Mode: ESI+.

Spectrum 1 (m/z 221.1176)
83.0494;9.0 = C5H7O+ / 85.0286;26.9 = C4H5O2+ / 91.0544;4.5 = C7H7+ / 97.1014;3.8 / 105.0700;9.2 = C8H9+ / 107.0856;4.0 / 119.0857;11.0 = C9H11+ / 133.1013;14.8 = C10H13+ / 137.0600;6.7 = C8H9O2+ / 137.0963;23.4 = C9H13O+ / 143.0860;4.6 = C11H11+ / 146.0726;5.0 / 147.0809;5.3 = C10H11O+ / 147.1171;5.5 = C11H15+ / 157.1013;4.3 = C12H13+ / 159.1171;3.8 / 161.0602;6.6 = C10H9O2+ / 161.0963;100.0 = C11H13O+ / 161.1320;4.4 / 163.0757;15.7 = C10H11O2+ / 165.0549;53.5 = C9H9O3+ / 175.1121;12.4 = C12H15O+ / 179.1066;4.2 = C11H15O2+ / 180.0964;14.6 / 180.1386;3.9 / 189.0548;4.8 / 203.1068;38.3 = C13H15O2+ / 221.1168;20.7 = C13H17O3+ (precursor)
Ion formula C13H17O3+; adduct and structure open. Confidence 1.00. RT = 397 s

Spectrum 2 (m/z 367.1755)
81.0701;65.8 = C6H9+ / 91.0542;62.7 = C7H7+ / 93.0699;69.1 = C7H9+ / 95.0856;67.5 = C7H11+ / 105.0700;71.7 = C8H9+ / 107.0858;63.8 = C8H11+ / 109.0649;73.7 = C7H9O+ / 119.0858;100.0 = C9H11+ / 123.0805;55.9 = C8H11O+ / 131.0856;67.1 = C10H11+ / 133.1013;69.6 = C10H13+ / 135.0808;88.1 = C9H11O+ / 145.1015;85.3 = C11H13+ / 151.0756;60.8 = C9H11O2+ / 157.1016;70.0 = C12H13+ / 159.0808;69.6 = C11H11O+ / 159.1169;74.9 = C12H15+ / 161.0962;58.9 = C11H13O+ / 173.0964;54.9 = C12H13O+ / 183.1171;56.5 = C14H15+ / 187.1121;62.1 = C13H15O+ / 229.1229;77.0 = C15H17O2+ / 271.1329;84.8 = C17H19O3+ / 285.1485;66.5 = C18H21O3+ / 303.1594;73.8 = C18H23O4+ / 307.1527;54.7 / 331.1539;57.9 = C19H23O5+ / 349.1646;61.3 = C19H25O6+
C19H27O7+; most likely C19H26O7 as [M+H]+. No structure assigned. Confidence 0.83. RT = 406 s

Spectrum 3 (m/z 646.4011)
79.0545;1.6 / 81.0701;1.5 / 83.0856;2.8 / 87.0442;3.2 / 89.0598;23.1 = C4H9O2+ / 97.1013;12.0 = C7H13+ / 99.0440;2.7 / 107.0858;3.6 / 109.1012;1.1 / 125.0962;11.5 = C8H13O+ / 133.0859;7.9 = C6H13O3+ / 135.0804;1.6 / 171.1021;1.4 / 189.1124;1.7 / 197.1178;1.8 / 215.1280;100.0 = C11H19O4+ / 241.1436;1.3 / 259.1540;9.3 = C13H23O5+ / 303.1800;4.2 = C15H27O6+ / 347.2077;1.1
C29H60NO14+; most likely C29H56O14 as [M+NH4]+. No structure assigned. Confidence 0.99. RT = 410 s.
Chance of each structure for C29H56O14 [M+NH4]+: 0.16 O=C(O)CCCCCCCC(=O)OCCOCCOCCOCCOCCOCCOCCOCCOCCOCCO (in silico) | 0.84 none of these

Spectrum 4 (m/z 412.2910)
79.0544;5.5 = C6H7+ / 81.0701;12.2 = C6H9+ / 83.0493;2.1 / 87.0442;2.0 / 89.0598;24.1 = C4H9O2+ / 91.0543;1.8 / 93.0699;18.3 = C7H9+ / 95.0855;7.3 = C7H11+ / 97.0649;6.3 = C6H9O+ / 97.1013;2.4 / 99.0441;4.6 = C5H7O2+ / 101.0595;1.7 / 111.1170;2.8 / 115.0754;1.9 / 121.1013;20.4 = C9H13+ / 133.0859;12.5 = C6H13O3+ / 139.1118;37.8 = C9H15O+ / 157.1224;4.1 = C9H17O2+ / 177.1127;1.6 / 183.1381;100.0 = C11H19O2+ / 199.1330;1.9 / 201.1484;15.9 = C11H21O3+ / 245.1750;11.7 / 289.2007;10.5 / 333.2276;1.8 / 377.1576;1.8 / 377.2532;13.6 = C19H37O7+ / 412.2875;4.8 = C19H42NO8+ (precursor)
C19H42NO8+; most likely C19H38O8 as [M+NH4]+. No structure assigned. Confidence 0.99. RT = 403 s

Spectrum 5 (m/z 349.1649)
81.0701;53.5 = C6H9+ / 83.0492;54.2 = C5H7O+ / 95.0494;58.1 = C6H7O+ / 95.0854;62.9 = C7H11+ / 105.0699;64.0 = C8H9+ / 107.0857;82.7 = C8H11+ / 119.0855;72.1 = C9H11+ / 131.0856;53.6 = C10H11+ / 133.1013;65.1 = C10H13+ / 145.1012;57.5 = C11H13+ / 147.0806;55.1 = C10H11O+ / 157.1013;100.0 = C12H13+ / 159.1169;65.1 = C12H15+ / 161.0956;58.8 = C11H13O+ / 171.1172;58.0 = C13H15+ / 173.0966;64.7 = C12H13O+ / 175.1116;72.2 = C12H15O+ / 183.1171;56.3 = C14H15+ / 187.1121;60.1 = C13H15O+ / 243.1374;61.3 = C16H19O2+ / 257.1530;61.9 = C17H21O2+ / 285.1488;82.2 = C18H21O3+ / 285.1848;52.9 / 303.1593;62.9 = C18H23O4+ / 313.1801;66.6 / 331.1562;88.1 / 331.1884;89.5 / 349.1671;57.7 = C19H25O6+ (precursor)
Ion formula C19H25O6+; adduct and structure open. Confidence 1.00. RT = 404 s.
Chance of each structure for C19H24O6 [M+H]+: 0.06 CC(C)C1OC(=O)C=C2C3(C)CCC(O)C4(C)C(=O)OC(C34)C3OC213 | 0.04 CC12CCC3OC(=O)C45CC(CCC4C34COC(OC1)C24)C(=O)C5O | 0.90 none of these

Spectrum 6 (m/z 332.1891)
81.0700;9.0 = C6H9+ / 91.0542;13.5 = C7H7+ / 93.0701;12.3 = C7H9+ / 95.0858;8.3 = C7H11+ / 102.0914;12.9 = C5H12NO+ / 105.0699;7.3 = C8H9+ / 107.0857;9.8 = C8H11+ / 109.1013;5.7 = C8H13+ / 127.0576;29.6 = C7H11S+ / 133.1013;10.9 = C10H13+ / 135.1166;6.8 = C10H15+ / 141.0907;5.7 = C8H13O2+ / 157.1036;6.2 / 167.0891;32.2 = C10H15S+ / 169.1047;69.4 = C10H17S+ / 184.1155;27.9 = C10H18NS+ / 186.1310;13.9 = C10H20NS+ / 197.1534;5.4 = C12H21O2+ / 198.1488;30.7 = C11H20NO2+ / 202.1261;52.6 = C10H20NOS+ / 205.0858;5.3 / 248.1316;100.0 = C11H22NO3S+ / 251.0907;5.3 / 270.1891;11.3 = C15H28NOS+ / 283.1174;5.5 / 296.1684;18.4 = C16H26NO2S+ / 314.1775;7.2 / 332.1874;10.8 = C16H30NO4S+ (precursor)
C16H30NO4S+; most likely C16H29NO4S as [M+H]+. No structure assigned. Confidence 0.88. RT = 409 s

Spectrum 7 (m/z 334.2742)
79.0544;1.4 / 81.0701;3.9 = C6H9+ / 83.0855;0.7 / 85.0650;7.7 = C5H9O+ / 87.0440;0.7 / 91.0543;23.2 = C7H7+ / 93.0698;2.3 = C7H9+ / 95.0856;3.1 = C7H11+ / 97.0649;17.7 = C6H9O+ / 97.1011;0.7 / 99.0805;20.6 = C6H11O+ / 107.0856;2.3 = C8H11+ / 109.1013;1.3 / 111.0804;0.6 / 121.1013;3.6 = C9H13+ / 127.1120;0.7 / 136.1121;5.9 = C9H14N+ / 163.1482;3.4 = C12H19+ / 169.1588;1.6 / 181.1587;30.7 = C12H21O+ / 197.1537;3.8 = C12H21O2+ / 199.1693;40.6 = C12H23O2+ / 212.2015;0.7 / 220.1699;1.6 / 226.2167;7.3 = C14H28NO+ / 242.2119;2.1 = C14H28NO2+ / 250.1294;0.9 / 334.2746;100.0 = C21H36NO2+ (precursor)
Ion formula C21H36NO2+; adduct and structure open. Confidence 0.99. RT = 414 s

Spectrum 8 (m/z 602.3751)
79.0545;1.3 / 81.0702;1.7 / 83.0856;2.6 / 87.0440;1.5 / 89.0598;17.4 = C4H9O2+ / 93.0697;1.3 / 97.1013;7.9 = C7H13+ / 99.0443;2.4 / 107.0856;3.5 / 125.0963;12.6 = C8H13O+ / 133.0860;6.8 = C6H13O3+ / 135.0803;1.7 / 153.0904;1.2 / 177.1126;1.5 / 189.1130;2.2 / 197.1173;2.2 / 215.1280;100.0 = C11H19O4+ / 259.1547;8.8 = C13H23O5+ / 266.1013;1.0 / 303.1815;5.1
C27H56NO13+; most likely C27H52O13 as [M+NH4]+. No structure assigned. Confidence 0.98. RT = 407 s.
Chance of each structure for C27H52O13 [M+NH4]+: 0.15 O=C(O)CCCCCCCC(=O)OCCOCCOCCOCCOCCOCCOCCOCCOCCO (in silico) | 0.07 O=C(CCCCCCCC(=O)OCCOCCOCCOCCOCCO)OCCOCCOCCOCCO (in silico) | 0.78 none of these

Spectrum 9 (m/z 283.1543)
93.0702;34.4 = C7H9+ / 97.0650;30.6 = C6H9O+ / 105.0703;29.2 = C8H9+ / 107.0857;84.3 = C8H11+ / 111.0804;43.4 = C7H11O+ / 113.0599;44.1 = C6H9O2+ / 119.0857;37.5 = C9H11+ / 125.0963;78.5 = C8H13O+ / 131.0858;29.0 = C10H11+ / 133.1011;33.5 = C10H13+ / 135.0807;30.1 = C9H11O+ / 135.1167;31.3 = C10H15+ / 145.1014;43.0 = C11H13+ / 153.0912;33.7 = C9H13O2+ / 155.1071;50.2 = C9H15O2+ / 159.1170;37.9 = C12H15+ / 163.0758;37.8 = C10H11O2+ / 163.1119;47.2 = C11H15O+ / 177.0915;34.9 = C11H13O2+ / 181.0863;100.0 = C10H13O3+ / 187.1126;36.4 = C13H15O+ / 191.1060;32.2 = C12H15O2+ / 205.1224;65.9 = C13H17O2+ / 219.1385;44.4 = C14H19O2+ / 223.1328;76.1 = C13H19O3+ / 225.1119;39.0 = C12H17O4+ / 247.1332;46.5 = C15H19O3+ / 265.1434;86.4 = C15H21O4+
Ion formula C15H23O5+; adduct and structure open. Confidence 1.00. RT = 394 s

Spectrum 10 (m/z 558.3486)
79.0545;2.0 / 81.0701;1.1 / 83.0857;1.8 / 89.0598;13.0 = C4H9O2+ / 93.0699;1.3 / 97.1012;8.6 = C7H13+ / 99.0440;1.9 / 107.0854;3.4 / 109.1011;1.1 / 125.0961;10.7 = C8H13O+ / 133.0858;5.1 = C6H13O3+ / 135.0804;1.6 / 177.1119;1.4 / 189.1120;1.2 / 197.1173;1.8 / 215.1279;100.0 = C11H19O4+ / 259.1542;9.1 = C13H23O5+ / 303.1803;6.7 = C15H27O6+ / 347.2071;2.0
C25H52NO12+; most likely C25H48O12 as [M+NH4]+. No structure assigned. Confidence 0.99. RT = 402 s.
Chance of each structure for C25H48O12 [M+NH4]+: 0.13 O=C(O)CCCCCCCC(=O)OCCOCCOCCOCCOCCOCCOCCOCCO (in silico) | 0.09 O=C(CCCCCCCC(=O)OCCOCCOCCOCCO)OCCOCCOCCOCCO (in silico) | 0.78 none of these

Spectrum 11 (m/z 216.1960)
79.0544;8.3 = C6H7+ / 81.0701;36.2 = C6H9+ / 83.0493;2.7 / 83.0857;39.0 = C6H11+ / 85.0649;4.7 = C5H9O+ / 86.0600;2.7 / 93.0699;19.7 = C7H9+ / 95.0856;24.2 = C7H11+ / 97.0649;16.3 = C6H9O+ / 97.1012;29.7 = C7H13+ / 100.0757;5.1 = C5H10NO+ / 107.0855;45.9 = C8H11+ / 109.1013;11.7 = C8H13+ / 111.0805;15.7 = C7H11O+ / 111.1167;3.2 / 114.0914;3.9 / 121.1012;33.2 = C9H13+ / 123.1168;8.3 = C9H15+ / 125.0961;13.0 / 135.1168;14.5 = C10H15+ / 139.1118;5.8 = C9H15O+ / 142.1227;2.5 / 163.1482;100.0 = C12H19+ / 181.1587;39.3 = C12H21O+ / 198.1853;16.4 = C12H24NO+ / 198.2217;10.2 / 199.1693;2.9 / 216.1960;6.4 = C12H26NO2+ (precursor)
Ion formula C12H26NO2+; adduct and structure open. Confidence 1.00. RT = 408 s

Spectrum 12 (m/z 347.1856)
81.0702;71.0 = C6H9+ / 91.0543;46.4 = C7H7+ / 93.0698;49.9 = C7H9+ / 95.0855;46.1 = C7H11+ / 105.0702;66.0 = C8H9+ / 107.0857;51.9 = C8H11+ / 119.0857;87.8 = C9H11+ / 131.0856;41.4 = C10H11+ / 145.1019;52.7 = C11H13+ / 149.0965;42.8 = C10H13O+ / 157.1013;44.4 = C12H13+ / 159.0810;52.2 = C11H11O+ / 159.1174;52.6 = C12H15+ / 173.0962;58.2 = C12H13O+ / 173.1329;60.9 = C13H17+ / 183.1171;56.1 = C14H15+ / 185.0964;42.3 = C13H13O+ / 199.1114;50.2 = C14H15O+ / 201.1274;82.2 = C14H17O+ / 213.1281;43.9 = C15H17O+ / 229.1223;56.0 = C15H17O2+ / 241.1586;44.5 = C17H21O+ / 269.1555;50.0 / 283.1701;65.5 = C19H23O2+ / 287.1640;46.9 = C18H23O3+ / 311.1653;55.9 = C20H23O3+ / 329.1757;100.0 = C20H25O4+ / 347.1856;77.8 = C20H27O5+ (precursor)
Ion formula C20H27O5+; adduct and structure open. Confidence 0.99. RT = 406 s

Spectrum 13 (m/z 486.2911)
87.0442;1.1 / 89.0598;5.9 = C4H9O2+ / 95.0491;1.2 / 97.0649;4.3 = C6H9O+ / 99.0443;1.1 / 101.0595;1.1 / 103.0387;1.1 / 109.0647;1.3 / 113.0598;13.9 = C6H9O2+ / 117.0546;40.9 = C5H9O3+ / 119.0859;1.2 / 123.0805;1.0 / 125.0963;1.2 / 131.0703;1.2 / 133.0859;4.4 = C6H13O3+ / 133.1009;1.1 / 135.0803;1.1 / 141.0910;100.0 = C8H13O2+ / 159.1017;1.1 / 161.0813;2.6 / 169.1226;1.6
C21H44NO11+; most likely C21H40O11 as [M+NH4]+. No structure assigned. Class: Carboxylic acids and derivatives. Confidence 0.91. RT = 401 s

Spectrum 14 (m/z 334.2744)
79.0544;2.1 = C6H7+ / 81.0701;6.2 = C6H9+ / 84.0809;4.2 = C5H10N+ / 85.0650;5.7 = C5H9O+ / 91.0543;21.5 = C7H7+ / 93.0700;4.0 = C7H9+ / 95.0857;5.7 = C7H11+ / 97.0650;8.0 = C6H9O+ / 107.0856;4.9 = C8H11+ / 109.1015;1.9 = C8H13+ / 111.0806;14.9 = C7H11O+ / 121.1013;7.2 = C9H13+ / 123.0808;1.5 = C8H11O+ / 125.0965;2.2 = C8H13O+ / 127.1119;2.6 = C8H15O+ / 135.1170;1.7 = C10H15+ / 136.1122;4.7 = C9H14N+ / 163.1484;6.4 = C12H19+ / 181.1588;26.6 = C12H21O+ / 190.1078;2.6 / 199.1694;17.3 = C12H23O2+ / 226.2168;9.5 = C14H28NO+ / 235.0960;1.5 / 242.2128;2.3 / 248.2003;4.3 = C16H26NO+ / 302.1954;3.4 / 316.1595;2.1 / 334.2747;100.0 = C21H36NO2+ (precursor)
Ion formula C21H36NO2+; adduct and structure open. Class: Benzene and substituted derivatives. Confidence 0.99. RT = 392 s

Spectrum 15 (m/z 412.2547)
87.0443;9.6 = C4H7O2+ / 89.0598;10.1 = C4H9O2+ / 99.0440;5.4 = C5H7O2+ / 103.0391;100.0 = C4H7O3+ / 103.0753;2.0 / 107.0858;3.0 / 109.0649;2.1 / 121.0865;4.0 / 125.0601;1.8 / 125.0964;2.2 / 131.0704;5.2 = C6H11O3+ / 133.0862;6.6 = C6H13O3+ / 133.1009;1.6 / 135.0803;1.7 / 147.0654;11.6 = C6H11O4+ / 163.0965;3.4 / 169.1225;17.6 = C10H17O2+ / 191.0916;2.1 / 207.1227;5.2 = C9H19O5+ / 235.1178;9.6 = C10H19O6+ / 271.1333;1.6 / 331.1539;2.7 / 349.1628;2.1 / 359.1494;2.2 / 359.1870;1.7 / 363.1440;1.6 / 377.1586;3.7 / 395.1710;2.5
C18H38NO9+; most likely C18H34O9 as [M+NH4]+. No structure assigned. Class: Carboxylic acids and derivatives. Confidence 0.95. RT = 394 s

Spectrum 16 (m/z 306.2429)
79.0545;1.6 = C6H7+ / 81.0701;7.1 = C6H9+ / 83.0857;1.5 = C6H11+ / 84.0445;2.7 = C4H6NO+ / 91.0543;3.8 = C7H7+ / 93.0699;4.9 = C7H9+ / 95.0856;12.0 = C7H11+ / 98.0966;1.8 = C6H12N+ / 100.0392;1.3 = C4H6NO2+ / 102.0551;6.0 = C4H8NO2+ / 105.0701;1.4 = C8H9+ / 107.0856;9.1 = C8H11+ / 109.1013;10.6 = C8H13+ / 119.0856;3.2 = C9H11+ / 121.1013;6.8 = C9H13+ / 123.1169;5.2 = C9H15+ / 135.1168;5.5 = C10H15+ / 136.1121;2.0 = C9H14N+ / 149.1327;2.4 = C11H17+ / 161.1324;1.4 = C12H17+ / 163.1483;18.1 = C12H19+ / 170.1176;9.8 = C9H16NO2+ / 181.1587;5.1 = C12H21O+ / 246.2217;5.3 = C17H28N+ / 262.2523;2.0 = C18H32N+ / 264.2324;7.6 = C17H30NO+ / 288.2316;1.8 = C19H30NO+ / 306.2431;100.0 = C19H32NO2+ (precursor)
Ion formula C19H32NO2+; adduct and structure open. Confidence 0.99. RT = 400 s

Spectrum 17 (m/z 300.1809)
95.0856;13.6 = C7H11+ / 97.0649;39.8 = C6H9O+ / 107.0856;10.0 = C8H11+ / 111.0806;6.5 = C7H11O+ / 113.0599;7.3 = C6H9O2+ / 113.0961;27.0 = C7H13O+ / 123.0805;7.3 = C8H11O+ / 125.0598;21.0 = C7H9O2+ / 125.0962;4.1 = C8H13O+ / 137.0962;6.4 = C9H13O+ / 143.0705;31.3 = C7H11O3+ / 153.0914;5.9 = C9H13O2+ / 155.1068;89.3 = C9H15O2+ / 158.1906;17.6 / 159.1175;4.1 = C12H15+ / 163.1119;6.1 = C11H15O+ / 165.0913;7.1 = C10H13O2+ / 177.1274;5.6 = C12H17O+ / 179.1072;4.1 = C11H15O2+ / 181.0861;28.4 = C10H13O3+ / 181.1221;8.1 = C11H17O2+ / 205.1224;12.5 = C13H17O2+ / 207.1017;10.8 = C12H15O3+ / 223.1332;39.3 = C13H19O3+ / 225.1124;29.5 = C12H17O4+ / 247.1333;12.3 = C15H19O3+ / 265.1437;50.6 = C15H21O4+ / 283.1543;100.0 = C15H23O5+
C15H26NO5+; most likely C15H22O5 as [M+NH4]+. No structure assigned. Confidence 0.99. RT = 393 s

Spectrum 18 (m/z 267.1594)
81.0701;21.8 = C6H9+ / 93.0699;33.6 = C7H9+ / 95.0855;22.3 = C7H11+ / 99.0805;22.0 = C6H11O+ / 105.0698;27.1 = C8H9+ / 107.0855;20.3 = C8H11+ / 109.0649;24.7 = C7H9O+ / 109.1012;39.0 = C8H13+ / 111.0441;100.0 = C6H7O2+ / 119.0855;32.8 = C9H11+ / 121.1012;40.2 = C9H13+ / 133.1014;21.3 = C10H13+ / 135.0805;32.9 = C9H11O+ / 145.1013;43.8 = C11H13+ / 147.0805;25.4 = C10H11O+ / 147.1168;23.7 = C11H15+ / 161.0961;26.6 = C11H13O+ / 161.1326;27.7 = C12H17+ / 163.1119;29.5 = C11H15O+ / 165.0547;25.5 = C9H9O3+ / 173.0962;47.2 = C12H13O+ / 189.1274;33.2 = C13H17O+ / 191.1066;53.0 = C12H15O2+ / 207.1379;27.0 = C13H19O2+ / 209.1170;58.4 = C12H17O3+ / 221.1180;19.0 = C13H17O3+ / 231.1379;22.1 = C15H19O2+ / 249.1482;40.2 = C15H21O3+
Ion formula C15H23O4+; adduct and structure open. Confidence 1.00. RT = 399 s

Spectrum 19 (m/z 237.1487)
93.0700;4.2 = C7H9+ / 95.0492;3.0 / 99.0440;3.2 / 105.0700;4.0 = C8H9+ / 107.0856;4.1 = C8H11+ / 109.0649;5.4 = C7H9O+ / 117.0700;3.4 = C9H9+ / 119.0857;4.7 = C9H11+ / 121.0650;5.8 = C8H9O+ / 121.1012;3.9 = C9H13+ / 131.0856;7.5 = C10H11+ / 133.1011;4.8 = C10H13+ / 135.0805;8.6 = C9H11O+ / 135.1166;3.3 = C10H15+ / 137.0598;4.9 = C8H9O2+ / 139.0754;3.4 = C8H11O2+ / 145.1014;3.8 = C11H13+ / 149.0961;4.4 = C10H13O+ / 159.1170;30.4 = C12H15+ / 161.0965;3.4 = C11H13O+ / 163.0755;10.4 = C10H11O2+ / 173.1327;4.6 = C13H17+ / 177.0913;4.7 = C11H13O2+ / 177.1273;11.0 = C12H17O+ / 181.0861;10.8 / 191.1068;3.8 = C12H15O2+ / 219.1381;10.5 = C14H19O2+ / 237.1488;100.0 = C14H21O3+ (precursor)
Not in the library, but it fragments like parthenolide (C=C1C(=O)OC2C1CCC(C)=CCCC1(C)OC21) offset by -12.0000 = -C. Formula C14H20O3, [M+H]+. The link is tentative. RT = 399 s

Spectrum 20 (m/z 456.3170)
79.0545;7.7 = C6H7+ / 81.0701;15.2 = C6H9+ / 83.0492;4.0 = C5H7O+ / 87.0443;2.5 / 89.0598;31.4 = C4H9O2+ / 91.0541;1.8 / 93.0700;15.7 = C7H9+ / 95.0493;1.5 / 95.0856;7.5 = C7H11+ / 97.0648;6.1 = C6H9O+ / 97.1015;3.6 / 99.0443;6.0 = C5H7O2+ / 109.1015;1.7 / 111.1168;2.4 / 115.0753;2.7 / 121.1013;20.6 = C9H13+ / 131.0704;4.9 = C6H11O3+ / 133.0859;13.4 = C6H13O3+ / 139.1118;32.7 = C9H15O+ / 157.1226;4.2 = C9H17O2+ / 177.1124;1.7 / 183.1381;100.0 = C11H19O2+ / 199.1329;1.8 / 201.1483;10.4 = C11H21O3+ / 245.1748;8.8 = C13H25O4+ / 289.2003;4.6 / 333.2283;2.2 / 421.2770;6.2
C21H46NO9+; most likely C21H42O9 as [M+NH4]+. No structure assigned. Confidence 0.98. RT = 409 s.
Chance of each structure for C21H42O9 [M+NH4]+: 0.07 O=C(CCCCCCCCO)OCCOCCOCCOCCOCCOCCO (in silico) | 0.03 O=C(O)CCCCCCCCOCCOCCOCCOCCOCCOCCO (in silico) | 0.90 none of these

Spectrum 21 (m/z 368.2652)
79.0545;6.7 = C6H7+ / 81.0701;15.9 = C6H9+ / 83.0494;5.0 = C5H7O+ / 89.0599;24.5 = C4H9O2+ / 91.0543;7.8 = C7H7+ / 93.0700;19.3 = C7H9+ / 95.0858;8.3 = C7H11+ / 97.0649;9.5 = C6H9O+ / 97.1013;4.3 = C7H13+ / 99.0443;6.9 = C5H7O2+ / 107.0856;4.1 = C8H11+ / 121.1014;25.9 = C9H13+ / 133.0862;9.2 = C6H13O3+ / 139.1119;47.8 = C9H15O+ / 157.1224;7.7 = C9H17O2+ / 183.1382;100.0 = C11H19O2+ / 190.1592;35.8 = C13H20N+ / 201.1485;20.2 = C11H21O3+ / 245.1753;24.7 / 287.1638;5.5 / 305.1391;4.9 / 305.1753;5.6 / 315.1606;5.2 / 333.1691;10.3 / 333.2279;33.3 = C17H33O6+ / 351.1440;4.4 / 351.1819;8.2 / 351.2388;4.7 = C17H35O7+
Ion formula C17H38NO7+; adduct and structure open. Confidence 1.00. RT = 398 s

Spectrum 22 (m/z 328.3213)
81.0700;3.6 = C6H9+ / 91.0542;4.8 = C7H7+ / 95.0490;2.3 = C6H7O+ / 95.0854;3.1 = C7H11+ / 107.0853;2.1 = C8H11+ / 115.0754;3.7 = C6H11O2+ / 119.0856;2.7 = C9H11+ / 127.1118;33.8 = C8H15O+ / 135.0803;2.6 / 145.1007;2.8 / 149.0961;2.2 / 155.1429;3.2 = C10H19O+ / 191.1067;2.1 / 200.2011;4.9 = C12H26NO+ / 202.2161;4.5 = C12H28NO+ / 205.1220;2.8 / 219.1380;2.4 / 233.1172;4.1 / 247.1329;2.9 / 251.1273;2.5 / 261.1120;2.4 / 265.1436;2.8 / 275.1286;2.3 / 279.1236;5.9 / 293.1380;7.6 / 293.1714;2.3 / 311.1498;5.3 / 328.3207;100.0 = C20H42NO2+ (precursor)
Ion formula C20H42NO2+; adduct and structure open. Confidence 0.94. RT = 408 s

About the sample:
Source given for the study: environmental samples
Acquired on: Q Exactive
Study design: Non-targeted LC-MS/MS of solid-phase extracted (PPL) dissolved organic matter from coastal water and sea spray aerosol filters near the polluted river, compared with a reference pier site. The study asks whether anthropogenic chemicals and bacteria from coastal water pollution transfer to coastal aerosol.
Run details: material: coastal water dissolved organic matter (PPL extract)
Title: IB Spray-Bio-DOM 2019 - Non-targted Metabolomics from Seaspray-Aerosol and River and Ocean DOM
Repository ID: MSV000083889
